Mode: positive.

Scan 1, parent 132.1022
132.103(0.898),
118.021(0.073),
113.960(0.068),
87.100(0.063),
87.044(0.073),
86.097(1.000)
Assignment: Likely formula C6H13NO2 ([M+H]+, ion C6H14NO2+). Likely class: Carboxylic acids and derivatives. (p = 0.98). Retention 4.4 min.
Peaks:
- 86.097 C5H12N+ (loss of CH2O2)
- 87.044 C4H7O2+ (loss of C2H7N)
- 132.103 C6H14NO2+ precursor
Chance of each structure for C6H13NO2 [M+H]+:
- Leucine, CC(C)CC(N)C(=O)O: 32%
- Isoleucine, CCC(C)C(N)C(=O)O: 5%
- none of these: 63%

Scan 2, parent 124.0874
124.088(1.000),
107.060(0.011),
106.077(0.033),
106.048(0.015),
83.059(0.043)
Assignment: Composition C6H10N3+; not identified further. (p = 1.00). Retention 5.7 min.
Peaks:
- 83.059 C4H7N2+ (loss of C2H3N)
- 107.060 C6H7N2+ (loss of NH3)
- 124.088 C6H10N3+ precursor

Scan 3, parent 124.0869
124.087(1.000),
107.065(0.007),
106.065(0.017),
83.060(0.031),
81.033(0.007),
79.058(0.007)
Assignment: Composition C6H10N3+; not identified further. (p = 1.00). Retention 7.3 min.
Peaks:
- 81.033 C3H3N3+•
- 83.060 C4H7N2+ (loss of C2H3N)
- 124.087 C6H10N3+ precursor

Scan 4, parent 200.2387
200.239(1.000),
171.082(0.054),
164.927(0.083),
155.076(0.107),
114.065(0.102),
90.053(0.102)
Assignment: Not annotated. Retention 7.7 min.

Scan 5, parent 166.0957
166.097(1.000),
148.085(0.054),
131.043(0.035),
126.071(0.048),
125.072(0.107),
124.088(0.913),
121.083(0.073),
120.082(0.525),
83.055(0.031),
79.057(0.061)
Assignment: No confident match or formula. Retention 9.2 min.

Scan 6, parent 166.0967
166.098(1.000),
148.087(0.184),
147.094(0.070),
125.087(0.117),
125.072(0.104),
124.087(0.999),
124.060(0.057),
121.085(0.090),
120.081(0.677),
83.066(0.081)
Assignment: Likely formula C8H11N3O ([M+H]+, ion C8H12N3O+). (p = 0.94). Retention 9.7 min.
Peaks:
- 124.087 C6H10N3+ (loss of C2H2O)
- 148.087 C8H10N3+ (loss of H2O)
- 166.098 C8H12N3O+ precursor
Chance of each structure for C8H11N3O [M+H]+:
- N-(2,5-dimethylpyrimidin-4-yl)acetamide, CC(=O)Nc1nc(C)ncc1C (in silico): 8%
- N-(4,6-dimethylpyrimidin-2-yl)acetamide, CC(=O)Nc1nc(C)cc(C)n1: 3%
- none of these: 89%

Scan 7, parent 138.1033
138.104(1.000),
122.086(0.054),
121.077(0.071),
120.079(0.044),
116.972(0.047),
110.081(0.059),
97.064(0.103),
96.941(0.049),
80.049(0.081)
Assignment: Likely formula C7H11N3 ([M+H]+, ion C7H12N3+). (p = 0.95). Retention 10.0 min.
Peaks:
- 80.049 C5H6N+ (loss of C2H6N2)
- 121.077 C7H9N2+ (loss of NH3)
- 138.104 C7H12N3+ precursor
Chance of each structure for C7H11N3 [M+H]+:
- 4,5,6,7-tetrahydro-1H-indazol-5-amine, NC1CCc2[nH]ncc2C1: 12%
- 4-methanimidoyl-5-methyliminopenta-1,3-dien-3-amine, C=CC(N)=C(C=N)C=NC: 5%
- N'-(2-iminoethyl)penta-2,4-dienimidamide, C=CC=CC(N)=NCC=N: 4%
- none of these: 79%

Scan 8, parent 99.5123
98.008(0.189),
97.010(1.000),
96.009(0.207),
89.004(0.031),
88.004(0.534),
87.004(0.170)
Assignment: No confident match or formula. Retention 10.0 min.

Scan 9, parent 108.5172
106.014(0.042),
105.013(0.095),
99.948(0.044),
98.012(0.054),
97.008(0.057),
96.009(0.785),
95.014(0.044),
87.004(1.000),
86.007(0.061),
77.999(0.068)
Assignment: Unknown. Retention 10.1 min.

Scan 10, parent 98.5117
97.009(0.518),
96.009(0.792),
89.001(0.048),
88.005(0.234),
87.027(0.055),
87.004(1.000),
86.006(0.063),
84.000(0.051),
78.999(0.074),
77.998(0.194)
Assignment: No annotation. Retention 10.1 min.

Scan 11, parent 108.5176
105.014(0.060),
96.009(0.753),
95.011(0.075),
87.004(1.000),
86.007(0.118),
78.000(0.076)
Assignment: Unknown. Retention 10.1 min.

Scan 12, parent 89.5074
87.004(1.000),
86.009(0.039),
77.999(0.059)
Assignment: Not annotated. Retention 10.2 min.

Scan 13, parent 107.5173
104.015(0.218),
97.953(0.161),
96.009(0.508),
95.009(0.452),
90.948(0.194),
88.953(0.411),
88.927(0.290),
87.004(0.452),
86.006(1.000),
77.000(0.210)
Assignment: No annotation. Retention 10.3 min.

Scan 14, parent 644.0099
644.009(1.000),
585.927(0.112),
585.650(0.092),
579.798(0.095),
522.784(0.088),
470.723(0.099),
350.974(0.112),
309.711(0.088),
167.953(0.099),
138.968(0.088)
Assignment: Not annotated. Retention 10.5 min.

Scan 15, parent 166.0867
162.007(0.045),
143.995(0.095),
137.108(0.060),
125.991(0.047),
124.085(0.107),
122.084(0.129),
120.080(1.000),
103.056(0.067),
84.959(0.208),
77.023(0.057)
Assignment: Likely formula C9H11NO2 ([M+H]+, ion C9H12NO2+). (p = 1.00). Retention 11.1 min.
Peaks:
- 120.080 C8H10N+ (loss of CH2O2)
Chance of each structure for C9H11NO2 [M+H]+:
- Phenylalanine, NC(Cc1ccccc1)C(=O)O: 26%
- none of these: 74%

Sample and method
Source: Escherichia coli
Instrument: maXis 4G
Preparation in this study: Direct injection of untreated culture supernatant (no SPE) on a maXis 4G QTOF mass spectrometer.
Sample: method: direct injection, maXis 4G; setting: American Gut bloom isolates; material: culture supernatant; extract: untreated, no SPE
Title: AMG Bloom Attack untreated supernatant
Repository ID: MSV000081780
